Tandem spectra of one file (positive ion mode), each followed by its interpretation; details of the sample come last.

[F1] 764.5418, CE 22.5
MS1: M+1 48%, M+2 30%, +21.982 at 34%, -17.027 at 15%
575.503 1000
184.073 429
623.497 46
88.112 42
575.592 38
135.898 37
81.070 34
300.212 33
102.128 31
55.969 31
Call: Composition C40H79NO10P+; not identified further. It comes off at 431 s.
Peaks: 575.503 C37H67O4+; 184.073 C5H15NO4P+

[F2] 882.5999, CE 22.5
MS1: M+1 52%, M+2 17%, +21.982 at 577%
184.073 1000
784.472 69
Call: Fragments are those of a phosphatidylcholine. Mass fits PC 44:10, C52H84NO8P, as [M+H]+. It comes off at 446 s.
Peaks: 184.073 C5H15NO4P+

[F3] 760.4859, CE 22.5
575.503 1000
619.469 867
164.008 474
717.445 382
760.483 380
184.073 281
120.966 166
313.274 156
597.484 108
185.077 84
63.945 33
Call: Composition C41H72NNaO8P+; not identified further. Likely class: Glycerophospholipids. It comes off at 445 s.
Peaks: 760.483 precursor; 717.445 C39H67NaO8P+ loss of C2H5N; 619.469 C39H64NaO4+; 313.274 C19H37O3+; 164.008 C2H8NNaO4P+

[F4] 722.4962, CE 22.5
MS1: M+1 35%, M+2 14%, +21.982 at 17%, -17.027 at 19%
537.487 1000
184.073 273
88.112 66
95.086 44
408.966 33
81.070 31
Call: Lipid: PS 31:0 (C37H72NO10P, [M+H]+). It comes off at 428 s.
Peaks: 537.487 C34H65O4+; 95.086 C7H11+; 88.112 C5H14N+

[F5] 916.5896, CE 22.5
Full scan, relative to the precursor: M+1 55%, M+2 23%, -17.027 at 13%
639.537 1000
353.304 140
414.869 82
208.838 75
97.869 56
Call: Lipid: PI 39:5 (C48H83O13P, [M+NH4]+). It comes off at 448 s.
Peaks: 639.537 C42H71O4+; 353.304 C22H41O3+

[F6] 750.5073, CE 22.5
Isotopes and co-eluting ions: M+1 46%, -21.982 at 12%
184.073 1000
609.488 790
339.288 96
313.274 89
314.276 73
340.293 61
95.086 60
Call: Composition C42H73NO8P+; not identified further. It comes off at 440 s.
Peaks: 609.488 C40H65O4+; 339.288 C21H39O3+; 313.274 C19H37O3+; 184.073 C5H15NO4P+; 95.086 C7H11+

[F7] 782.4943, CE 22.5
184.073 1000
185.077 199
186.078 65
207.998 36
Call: Composition C40H74NNaO10P+; not identified further. Another ion of the same compound would help confirm this. It comes off at 433 s.

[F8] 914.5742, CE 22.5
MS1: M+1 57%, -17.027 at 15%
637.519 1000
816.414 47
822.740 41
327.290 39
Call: [M+NH4]+ of PI 39:6, C48H81O13P (rule-based lipid annotation). It comes off at 428 s.

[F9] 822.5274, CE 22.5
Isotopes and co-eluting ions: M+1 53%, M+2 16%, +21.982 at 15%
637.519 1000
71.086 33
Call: [M+H]+ of PS 39:6, C45H76NO10P (rule-based lipid annotation). It comes off at 436 s.

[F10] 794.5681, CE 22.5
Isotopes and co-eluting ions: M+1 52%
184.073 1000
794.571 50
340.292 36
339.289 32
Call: Ion formula probably C45H81NO8P+. Likely class: Glycerophospholipids. It comes off at 447 s.
Peaks: 794.571 precursor; 184.073 C5H15NO4P+

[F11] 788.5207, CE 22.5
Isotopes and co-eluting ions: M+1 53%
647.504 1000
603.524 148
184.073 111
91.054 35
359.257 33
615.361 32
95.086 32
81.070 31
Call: Composition C45H75NO8P+; not identified further. It comes off at 437 s.
Peaks: 647.504 C43H67O4+; 184.073 C5H15NO4P+

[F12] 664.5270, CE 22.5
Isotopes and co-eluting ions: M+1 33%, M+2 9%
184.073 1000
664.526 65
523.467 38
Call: Lipid: PC O-28:0 (C36H74NO7P, [M+H]+). It comes off at 432 s.
Peaks: 664.526 precursor; 184.073 C5H15NO4P+

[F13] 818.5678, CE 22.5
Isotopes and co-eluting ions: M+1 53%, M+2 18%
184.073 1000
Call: Ion formula probably C47H81NO8P+. It comes off at 436 s.
Peaks: 184.073 C5H15NO4P+

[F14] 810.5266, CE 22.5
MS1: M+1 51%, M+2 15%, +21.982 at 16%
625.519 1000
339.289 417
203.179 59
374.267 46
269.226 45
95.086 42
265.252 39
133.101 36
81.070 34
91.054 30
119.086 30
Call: Lipid: PS 38:5 (C44H76NO10P, [M+H]+). Sum composition; the individual chains are not resolved. It comes off at 431 s.
Peaks: 339.289 C21H39O3+; 269.226 C20H29+; 203.179 C15H23+; 95.086 C7H11+

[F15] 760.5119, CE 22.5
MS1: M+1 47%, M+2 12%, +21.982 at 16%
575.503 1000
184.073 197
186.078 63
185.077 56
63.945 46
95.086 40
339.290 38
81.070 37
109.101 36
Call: PS 34:2, C40H74NO10P, [M+H]+; phosphatidylserine by its class-specific fragments. It comes off at 438 s.
Peaks: 575.503 C37H67O4+

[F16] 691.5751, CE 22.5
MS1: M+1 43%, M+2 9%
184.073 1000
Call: Ion C38H80N2O6P+, likely [M+H]+ of C38H79N2O6P; structure open. It comes off at 444 s.
Peaks: 184.073 C5H15NO4P+

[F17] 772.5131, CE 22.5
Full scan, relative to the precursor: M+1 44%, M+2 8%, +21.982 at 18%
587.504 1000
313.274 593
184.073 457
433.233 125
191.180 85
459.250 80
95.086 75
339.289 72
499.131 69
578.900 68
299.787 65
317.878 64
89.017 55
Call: Lipid: PS 35:3 (C41H74NO10P, [M+H]+). It comes off at 438 s.
Peaks: 587.504 C38H67O4+; 459.250 C23H40O7P+; 433.233 C21H38O7P+; 339.289 C21H39O3+; 313.274 C19H37O3+; 191.180 C14H23+; 95.086 C7H11+

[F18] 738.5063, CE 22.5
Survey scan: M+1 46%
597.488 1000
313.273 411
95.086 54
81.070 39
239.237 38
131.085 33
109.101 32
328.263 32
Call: Lipid: PE 36:5 (C41H72NO8P, [M+H]+). It comes off at 447 s.
Peaks: 597.488 C39H65O4+; 313.273 C19H37O3+; 95.086 C7H11+

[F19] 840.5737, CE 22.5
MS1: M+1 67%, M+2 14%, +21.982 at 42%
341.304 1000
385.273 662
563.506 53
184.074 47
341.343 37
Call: Composition C46H83NO10P+; not identified further. It comes off at 432 s.
Peaks: 341.304 C21H41O3+; 184.074 C5H15NO4P+

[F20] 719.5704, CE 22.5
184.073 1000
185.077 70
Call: Ion C39H80N2O7P+, likely [M+H]+ of C39H79N2O7P; structure open. It comes off at 432 s.
Peaks: 184.073 C5H15NO4P+

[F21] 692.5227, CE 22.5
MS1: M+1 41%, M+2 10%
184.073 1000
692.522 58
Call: Ion C37H75NO8P+, likely [M+H]+ of C37H74NO8P; structure open. Likely class: Glycerophospholipids. It comes off at 430 s.
Peaks: 692.522 precursor; 184.073 C5H15NO4P+

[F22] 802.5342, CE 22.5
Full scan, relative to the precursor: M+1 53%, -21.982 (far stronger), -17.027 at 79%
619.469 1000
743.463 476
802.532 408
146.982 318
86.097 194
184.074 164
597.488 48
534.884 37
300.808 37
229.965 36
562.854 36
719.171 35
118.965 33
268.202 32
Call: Ion C44H78NNaO8P+, likely [M+Na]+ of C44H78NO8P; structure open. It comes off at 430 s.
Peaks: 802.532 precursor; 743.463 C41H69NaO8P+ loss of C3H9N; 146.982 C2H5NaO4P+; 86.097 C5H12N+

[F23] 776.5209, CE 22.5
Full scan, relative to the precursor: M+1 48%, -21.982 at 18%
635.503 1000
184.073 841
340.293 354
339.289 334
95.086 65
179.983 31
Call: Composition C44H75NO8P+; not identified further. Likely class: Glycerophospholipids. It comes off at 447 s.
Peaks: 635.503 C42H67O4+; 339.289 C21H39O3+; 184.073 C5H15NO4P+; 95.086 C7H11+

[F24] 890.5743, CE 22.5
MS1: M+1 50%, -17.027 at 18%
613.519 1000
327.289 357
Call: Level 3: PI 37:4 | C46H81O13P | [M+NH4]+. It comes off at 443 s.
Peaks: 613.519 C40H69O4+; 327.289 C20H39O3+

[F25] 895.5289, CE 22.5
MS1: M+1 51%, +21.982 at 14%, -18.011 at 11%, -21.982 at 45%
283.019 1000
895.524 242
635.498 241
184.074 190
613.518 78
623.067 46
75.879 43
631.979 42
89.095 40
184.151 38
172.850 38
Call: Ion C46H81NaO13P+, likely [M+Na]+ of C46H81O13P; structure open. Likely class: Glycerophospholipids. It comes off at 443 s.
Peaks: 895.524 precursor; 283.019 C6H13NaO9P+

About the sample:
Source: Homo sapiens
MS platform: Thermo Q Exactive Orbitrap
Study design: Monophasic lipid extraction was characterised in HepG2 cancer cells. Cells were treated with a desaturase inhibitor for 24 h and compared with untreated controls to see changes in lipid families.
Strain: HepG2
Time: 24 h
Method: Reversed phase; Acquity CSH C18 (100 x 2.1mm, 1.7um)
Material: HepG2 cells
Treatment: desaturase inhibitor
Data set: Monophasic lipidomics extraction in cancer cell line
